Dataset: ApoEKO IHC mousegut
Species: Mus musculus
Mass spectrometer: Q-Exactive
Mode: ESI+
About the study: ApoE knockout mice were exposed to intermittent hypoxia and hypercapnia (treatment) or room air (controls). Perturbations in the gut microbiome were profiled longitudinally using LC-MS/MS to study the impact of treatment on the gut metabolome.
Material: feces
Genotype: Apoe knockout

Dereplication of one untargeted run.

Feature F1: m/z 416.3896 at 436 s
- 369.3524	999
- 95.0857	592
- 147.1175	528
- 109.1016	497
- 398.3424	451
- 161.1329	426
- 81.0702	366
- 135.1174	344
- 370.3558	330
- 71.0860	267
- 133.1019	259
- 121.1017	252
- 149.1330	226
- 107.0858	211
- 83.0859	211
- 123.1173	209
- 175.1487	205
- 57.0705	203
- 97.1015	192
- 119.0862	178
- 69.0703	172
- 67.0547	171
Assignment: Ion C28H50NO+, likely [M+H]+ of C28H49NO; structure open. Class: Steroids and steroid derivatives.
Fragment ions: 369.3524 C27H45+ | 175.1487 C13H19+ | 161.1329 C12H17+ | 149.1330 C11H17+ | 147.1175 C11H15+ | 135.1174 C10H15+ | 133.1019 C10H13+ | 123.1173 C9H15+ | 121.1017 C9H13+ | 119.0862 C9H11+ | 109.1016 C8H13+ | 107.0858 C8H11+ | 97.1015 C7H13+ | 95.0857 C7H11+ | 83.0859 C6H11+ | 81.0702 C6H9+ | 71.0860 C5H11+ | 69.0703 C5H9+ | 67.0547 C5H7+ | 57.0705 C4H9+
Possible structures for C28H49NO [M+H]+ (probability): CC(C)CCCC(C)C1CCC2C3C(CN)C=C4CC(O)CCC4(C)C3CCC12C 5% | CONC1CCC2(C)C(=CCC3C2CCC2(C)C(C(C)CCCC(C)C)CCC32)C1 (in silico) 4% | CC(C)CCCC(C)C1CCC2C3CC=C4CC(O)CCC4(CCN)C3CCC12C 3% | CC(C)CCCC(C)C1CCC2C3CC=C4CC(NCO)CCC4(C)C3CCC12C (in silico) 3% | CC(C)CCCC(C)C1CCC2C3CC=C4CC(OCN)CCC4(C)C3CCC12C (in silico) 3% | other 82%

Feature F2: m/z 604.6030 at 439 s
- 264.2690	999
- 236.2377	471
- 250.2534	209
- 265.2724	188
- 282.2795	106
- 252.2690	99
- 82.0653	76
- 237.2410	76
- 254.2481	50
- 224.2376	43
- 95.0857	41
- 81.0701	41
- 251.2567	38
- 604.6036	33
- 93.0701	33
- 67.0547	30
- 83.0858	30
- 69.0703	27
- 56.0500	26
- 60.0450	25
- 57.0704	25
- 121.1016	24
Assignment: Cer 40:1;O2, C40H79NO3, [M+H-H2O]+; ceramide by its class-specific fragments. Sum composition; the individual chains are not resolved.
Fragment ions: 604.6036 C40H78NO2+ (precursor) | 282.2795 C18H36NO+ | 264.2690 C18H34N+ | 254.2481 C16H32NO+ | 252.2690 C17H34N+ | 250.2534 C17H32N+ | 236.2377 C16H30N+ | 224.2376 C15H30N+ | 95.0857 C7H11+ | 82.0653 C5H8N+ | 81.0701 C6H9+

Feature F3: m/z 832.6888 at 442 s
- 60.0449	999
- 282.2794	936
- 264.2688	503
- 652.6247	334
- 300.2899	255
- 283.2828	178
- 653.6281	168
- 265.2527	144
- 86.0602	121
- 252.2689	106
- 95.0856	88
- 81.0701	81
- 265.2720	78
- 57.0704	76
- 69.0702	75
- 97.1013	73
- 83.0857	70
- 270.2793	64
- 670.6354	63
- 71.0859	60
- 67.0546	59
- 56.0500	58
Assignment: Ion C47H94NO10+, likely [M+H]+ of C47H93NO10; structure open. Class: Sphingolipids.
Fragment ions: 670.6354 C41H84NO5+ | 652.6247 C41H82NO4+ | 300.2899 C18H38NO2+ | 282.2794 C18H36NO+ | 270.2793 C17H36NO+ | 265.2527 C18H33O+ | 264.2688 C18H34N+ | 252.2689 C17H34N+ | 97.1013 C7H13+ | 95.0856 C7H11+ | 86.0602 C4H8NO+ | 83.0857 C6H11+ | 81.0701 C6H9+ | 71.0859 C5H11+ | 69.0702 C5H9+ | 67.0546 C5H7+ | 60.0449 C2H6NO+ | 57.0704 C4H9+ | 56.0500 C3H6N+

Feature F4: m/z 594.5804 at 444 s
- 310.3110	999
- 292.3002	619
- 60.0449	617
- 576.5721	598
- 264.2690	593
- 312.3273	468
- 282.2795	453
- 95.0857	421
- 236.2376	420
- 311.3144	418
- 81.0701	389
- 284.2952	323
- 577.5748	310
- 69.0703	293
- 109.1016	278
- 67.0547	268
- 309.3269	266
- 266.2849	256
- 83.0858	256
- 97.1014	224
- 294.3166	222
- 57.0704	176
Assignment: Lipid: Cer 38:1;O2 (C38H75NO3, [M+H]+).
Fragment ions: 576.5721 C38H74NO2+ | 312.3273 C20H42NO+ | 310.3110 C20H40NO+ | 294.3166 C20H40N+ | 292.3002 C20H38N+ | 284.2952 C18H38NO+ | 282.2795 C18H36NO+ | 266.2849 C18H36N+ | 264.2690 C18H34N+ | 236.2376 C16H30N+ | 109.1016 C8H13+ | 97.1014 C7H13+ | 95.0857 C7H11+ | 83.0858 C6H11+ | 81.0701 C6H9+ | 69.0703 C5H9+ | 67.0547 C5H7+ | 60.0449 C2H6NO+ | 57.0704 C4H9+

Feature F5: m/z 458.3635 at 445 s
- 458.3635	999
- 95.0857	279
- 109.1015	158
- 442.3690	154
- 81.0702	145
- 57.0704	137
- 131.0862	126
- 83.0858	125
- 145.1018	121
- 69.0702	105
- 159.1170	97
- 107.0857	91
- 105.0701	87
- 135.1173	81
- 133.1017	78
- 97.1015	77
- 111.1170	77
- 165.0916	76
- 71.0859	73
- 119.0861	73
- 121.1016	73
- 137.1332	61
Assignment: Ion formula C29H48NO3+; adduct and structure open.
Fragment ions: 458.3635 C29H48NO3+ (precursor) | 165.0916 C10H13O2+ | 159.1170 C12H15+ | 145.1018 C11H13+ | 137.1332 C10H17+ | 135.1173 C10H15+ | 133.1017 C10H13+ | 131.0862 C10H11+ | 121.1016 C9H13+ | 119.0861 C9H11+ | 111.1170 C8H15+ | 109.1015 C8H13+ | 107.0857 C8H11+ | 105.0701 C8H9+ | 97.1015 C7H13+ | 95.0857 C7H11+ | 83.0858 C6H11+ | 81.0702 C6H9+ | 71.0859 C5H11+ | 69.0702 C5H9+ | 57.0704 C4H9+

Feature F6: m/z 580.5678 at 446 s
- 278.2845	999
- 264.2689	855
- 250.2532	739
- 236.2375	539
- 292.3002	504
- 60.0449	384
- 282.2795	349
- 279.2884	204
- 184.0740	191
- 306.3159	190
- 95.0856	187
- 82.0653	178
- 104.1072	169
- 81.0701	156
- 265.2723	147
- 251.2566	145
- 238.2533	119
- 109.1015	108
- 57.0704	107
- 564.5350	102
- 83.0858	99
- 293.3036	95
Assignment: [M+H]+ of Cer 37:1;O2, C37H73NO3 (rule-based lipid annotation).
Fragment ions: 564.5350 C36H70NO3+ | 306.3159 C21H40N+ | 292.3002 C20H38N+ | 282.2795 C18H36NO+ | 278.2845 C19H36N+ | 264.2689 C18H34N+ | 250.2532 C17H32N+ | 238.2533 C16H32N+ | 236.2375 C16H30N+ | 109.1015 C8H13+ | 95.0856 C7H11+ | 83.0858 C6H11+ | 82.0653 C5H8N+ | 81.0701 C6H9+ | 60.0449 C2H6NO+ | 57.0704 C4H9+

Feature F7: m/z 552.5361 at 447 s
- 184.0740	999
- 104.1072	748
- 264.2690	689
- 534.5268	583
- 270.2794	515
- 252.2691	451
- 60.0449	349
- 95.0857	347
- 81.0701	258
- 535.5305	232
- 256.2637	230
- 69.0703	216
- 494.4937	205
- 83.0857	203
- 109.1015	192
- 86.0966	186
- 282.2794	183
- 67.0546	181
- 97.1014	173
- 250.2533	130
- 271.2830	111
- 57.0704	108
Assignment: Level 3: Cer 18:1;O2/17:0 | C35H69NO3 | [M+H]+. Double-bond positions are not determined.
Fragment ions: 534.5268 C35H68NO2+ | 494.4937 C32H64NO2+ | 282.2794 C18H36NO+ | 270.2794 C17H36NO+ | 264.2690 C18H34N+ | 256.2637 C16H34NO+ | 252.2691 C17H34N+ | 250.2533 C17H32N+ | 109.1015 C8H13+ | 97.1014 C7H13+ | 95.0857 C7H11+ | 83.0857 C6H11+ | 81.0701 C6H9+ | 69.0703 C5H9+ | 67.0546 C5H7+ | 60.0449 C2H6NO+ | 57.0704 C4H9+

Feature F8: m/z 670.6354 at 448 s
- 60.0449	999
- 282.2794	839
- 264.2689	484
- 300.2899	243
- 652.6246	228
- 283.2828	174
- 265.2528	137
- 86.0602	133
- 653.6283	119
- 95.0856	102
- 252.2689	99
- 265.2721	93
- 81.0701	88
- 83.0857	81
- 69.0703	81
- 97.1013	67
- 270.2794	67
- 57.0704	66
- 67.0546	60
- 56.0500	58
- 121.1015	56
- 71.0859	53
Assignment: Ion formula C41H84NO5+; adduct and structure open. Class: Sphingolipids.
Fragment ions: 652.6246 C41H82NO4+ | 300.2899 C18H38NO2+ | 282.2794 C18H36NO+ | 270.2794 C17H36NO+ | 265.2528 C18H33O+ | 264.2689 C18H34N+ | 252.2689 C17H34N+ | 121.1015 C9H13+ | 97.1013 C7H13+ | 95.0856 C7H11+ | 86.0602 C4H8NO+ | 83.0857 C6H11+ | 81.0701 C6H9+ | 71.0859 C5H11+ | 69.0703 C5H9+ | 67.0546 C5H7+ | 60.0449 C2H6NO+ | 57.0704 C4H9+ | 56.0500 C3H6N+

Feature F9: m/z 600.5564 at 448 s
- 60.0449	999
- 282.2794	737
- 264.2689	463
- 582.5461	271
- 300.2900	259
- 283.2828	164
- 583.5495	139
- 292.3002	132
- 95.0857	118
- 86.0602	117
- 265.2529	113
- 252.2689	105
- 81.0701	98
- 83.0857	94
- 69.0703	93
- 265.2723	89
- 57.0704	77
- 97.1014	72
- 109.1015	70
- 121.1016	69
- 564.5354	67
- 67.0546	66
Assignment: Ion formula C36H74NO5+; adduct and structure open.
Fragment ions: 582.5461 C36H72NO4+ | 564.5354 C36H70NO3+ | 300.2900 C18H38NO2+ | 292.3002 C20H38N+ | 282.2794 C18H36NO+ | 265.2529 C18H33O+ | 264.2689 C18H34N+ | 252.2689 C17H34N+ | 121.1016 C9H13+ | 109.1015 C8H13+ | 97.1014 C7H13+ | 95.0857 C7H11+ | 86.0602 C4H8NO+ | 83.0857 C6H11+ | 81.0701 C6H9+ | 69.0703 C5H9+ | 67.0546 C5H7+ | 60.0449 C2H6NO+ | 57.0704 C4H9+

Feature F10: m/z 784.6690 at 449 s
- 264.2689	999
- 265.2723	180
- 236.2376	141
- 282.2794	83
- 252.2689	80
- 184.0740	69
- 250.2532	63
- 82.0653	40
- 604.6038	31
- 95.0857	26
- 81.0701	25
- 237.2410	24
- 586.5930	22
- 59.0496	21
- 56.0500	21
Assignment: hexosylceramide; HexCer 18:1;O2/22:0; C46H89NO8; [M+H]+. Double-bond positions are not determined.
Fragment ions: 282.2794 C18H36NO+ | 264.2689 C18H34N+ | 252.2689 C17H34N+ | 250.2532 C17H32N+ | 236.2376 C16H30N+ | 82.0653 C5H8N+

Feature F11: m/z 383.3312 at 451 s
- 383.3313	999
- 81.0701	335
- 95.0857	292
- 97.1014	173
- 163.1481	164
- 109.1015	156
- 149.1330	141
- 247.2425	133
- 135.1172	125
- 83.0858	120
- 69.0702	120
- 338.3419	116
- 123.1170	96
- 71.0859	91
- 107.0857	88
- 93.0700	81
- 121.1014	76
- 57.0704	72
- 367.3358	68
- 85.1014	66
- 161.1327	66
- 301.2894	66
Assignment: Ion formula C27H43O+; adduct and structure open. Class: Steroids and steroid derivatives.
Fragment ions: 383.3313 C27H43O+ (precursor) | 301.2894 C22H37+ | 247.2425 C18H31+ | 163.1481 C12H19+ | 161.1327 C12H17+ | 149.1330 C11H17+ | 135.1172 C10H15+ | 123.1170 C9H15+ | 121.1014 C9H13+ | 109.1015 C8H13+ | 107.0857 C8H11+ | 97.1014 C7H13+ | 95.0857 C7H11+ | 93.0700 C7H9+ | 85.1014 C6H13+ | 83.0858 C6H11+ | 81.0701 C6H9+ | 71.0859 C5H11+ | 69.0702 C5H9+ | 57.0704 C4H9+
Possible structures (probability): Cholest-4,6-Dien-3-One, CC(C)CCCC(C)C1CCC2C3C=CC4=CC(=O)CCC4(C)C3CCC12C as [M+H]+ 30% | 7-alpha-hydroxy-4-cholesten-3-one, CC(C)CCCC(C)C1CCC2C3C(O)CC4=CC(=O)CCC4(C)C3CCC12C as [M+H-H2O]+ 10% | CC(C)CCCC(C)C1CCC2C3CC(O)C4=CC(=O)CCC4(C)C3CCC12C as [M+H-H2O]+ 8% | CC(C)CCCC(C)C1CCC2C3CC=C4CC(OOO)CCC4(C)C3CCC12C as [M+H-2H2O]+ 4% | other 48%

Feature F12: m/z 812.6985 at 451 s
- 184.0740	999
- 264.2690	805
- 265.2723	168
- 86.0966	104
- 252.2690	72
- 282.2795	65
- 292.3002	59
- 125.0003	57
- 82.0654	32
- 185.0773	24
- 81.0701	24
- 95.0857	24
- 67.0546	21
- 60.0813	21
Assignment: HexCer 18:1;O2/24:0, C48H93NO8, [M+H]+; hexosylceramide by its class-specific fragments.
Fragment ions: 292.3002 C20H38N+ | 282.2795 C18H36NO+ | 264.2690 C18H34N+ | 252.2690 C17H34N+

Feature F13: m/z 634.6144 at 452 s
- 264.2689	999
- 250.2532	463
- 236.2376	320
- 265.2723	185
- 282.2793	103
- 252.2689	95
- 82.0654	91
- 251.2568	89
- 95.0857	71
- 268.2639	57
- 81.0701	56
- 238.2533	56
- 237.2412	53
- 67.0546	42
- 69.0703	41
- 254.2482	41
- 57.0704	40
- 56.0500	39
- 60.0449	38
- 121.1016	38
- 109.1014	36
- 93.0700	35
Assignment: Cer 41:2;O2, C41H79NO3, [M+H]+; ceramide by its class-specific fragments. Only the total of carbons and double bonds is known.
Fragment ions: 282.2793 C18H36NO+ | 268.2639 C17H34NO+ | 264.2689 C18H34N+ | 254.2482 C16H32NO+ | 252.2689 C17H34N+ | 250.2532 C17H32N+ | 238.2533 C16H32N+ | 236.2376 C16H30N+ | 95.0857 C7H11+ | 82.0654 C5H8N+ | 81.0701 C6H9+ | 69.0703 C5H9+ | 67.0546 C5H7+ | 57.0704 C4H9+

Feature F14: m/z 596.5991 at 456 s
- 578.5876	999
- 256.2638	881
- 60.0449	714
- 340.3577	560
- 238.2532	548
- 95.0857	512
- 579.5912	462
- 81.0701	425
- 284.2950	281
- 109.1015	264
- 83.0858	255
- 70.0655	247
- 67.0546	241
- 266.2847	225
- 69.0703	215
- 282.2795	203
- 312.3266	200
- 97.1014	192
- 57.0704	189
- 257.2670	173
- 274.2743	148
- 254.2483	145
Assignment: Ion C38H78NO3+, likely [M+H]+ of C38H77NO3; structure open. Class: Sphingolipids.
Fragment ions: 578.5876 C38H76NO2+ | 340.3577 C22H46NO+ | 312.3266 C20H42NO+ | 284.2950 C18H38NO+ | 282.2795 C18H36NO+ | 274.2743 C16H36NO2+ | 266.2847 C18H36N+ | 256.2638 C16H34NO+ | 254.2483 C16H32NO+ | 238.2532 C16H32N+ | 109.1015 C8H13+ | 97.1014 C7H13+ | 95.0857 C7H11+ | 83.0858 C6H11+ | 81.0701 C6H9+ | 70.0655 C4H8N+ | 69.0703 C5H9+ | 67.0546 C5H7+ | 60.0449 C2H6NO+ | 57.0704 C4H9+

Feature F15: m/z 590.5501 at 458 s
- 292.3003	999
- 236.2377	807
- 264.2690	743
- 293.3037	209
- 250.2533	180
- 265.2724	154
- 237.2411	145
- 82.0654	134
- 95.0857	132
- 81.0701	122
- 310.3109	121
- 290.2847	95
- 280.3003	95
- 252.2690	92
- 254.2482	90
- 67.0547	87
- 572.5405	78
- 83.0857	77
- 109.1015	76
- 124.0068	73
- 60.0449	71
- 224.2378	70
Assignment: Lipid: Cer 38:3;O2 (C38H71NO3, [M+H]+).
Fragment ions: 572.5405 C38H70NO2+ | 310.3109 C20H40NO+ | 292.3003 C20H38N+ | 290.2847 C20H36N+ | 280.3003 C19H38N+ | 264.2690 C18H34N+ | 254.2482 C16H32NO+ | 252.2690 C17H34N+ | 250.2533 C17H32N+ | 236.2377 C16H30N+ | 224.2378 C15H30N+ | 109.1015 C8H13+ | 95.0857 C7H11+ | 83.0857 C6H11+ | 82.0654 C5H8N+ | 81.0701 C6H9+ | 67.0547 C5H7+ | 60.0449 C2H6NO+

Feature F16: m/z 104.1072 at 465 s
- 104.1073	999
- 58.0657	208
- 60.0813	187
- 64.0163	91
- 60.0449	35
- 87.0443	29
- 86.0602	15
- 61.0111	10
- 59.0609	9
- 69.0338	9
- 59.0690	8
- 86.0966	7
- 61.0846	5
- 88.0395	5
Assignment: Ion formula C5H14NO+; adduct and structure open. Class: Organonitrogen compounds. May be an in-source fragment.
Fragment ions: 104.1073 C5H14NO+ (precursor) | 60.0813 C3H10N+ | 60.0449 C2H6NO+ | 58.0657 C3H8N+

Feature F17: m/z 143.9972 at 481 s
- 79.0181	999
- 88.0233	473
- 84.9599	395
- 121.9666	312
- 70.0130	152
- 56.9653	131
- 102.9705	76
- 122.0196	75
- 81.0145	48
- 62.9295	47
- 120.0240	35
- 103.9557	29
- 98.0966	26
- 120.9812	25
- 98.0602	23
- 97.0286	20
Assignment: Unknown.

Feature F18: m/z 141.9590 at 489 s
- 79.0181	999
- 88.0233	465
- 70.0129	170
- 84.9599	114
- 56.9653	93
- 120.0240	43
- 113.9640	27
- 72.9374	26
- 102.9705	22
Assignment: Unassigned.

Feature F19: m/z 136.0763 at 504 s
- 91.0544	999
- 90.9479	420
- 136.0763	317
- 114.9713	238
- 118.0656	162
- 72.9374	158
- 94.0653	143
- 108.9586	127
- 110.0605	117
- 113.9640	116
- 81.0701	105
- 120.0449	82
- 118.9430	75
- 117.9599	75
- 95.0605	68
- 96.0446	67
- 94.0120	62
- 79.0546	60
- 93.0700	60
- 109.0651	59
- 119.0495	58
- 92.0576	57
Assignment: Ion formula C8H10NO+; adduct and structure open.
Fragment ions: 136.0763 C8H10NO+ (precursor) | 120.0449 C7H6NO+ | 119.0495 C8H7O+ | 118.0656 C8H8N+ | 110.0605 C6H8NO+ | 109.0651 C7H9O+ | 96.0446 C5H6NO+ | 94.0653 C6H8N+ | 93.0700 C7H9+ | 91.0544 C7H7+ | 81.0701 C6H9+ | 79.0546 C6H7+
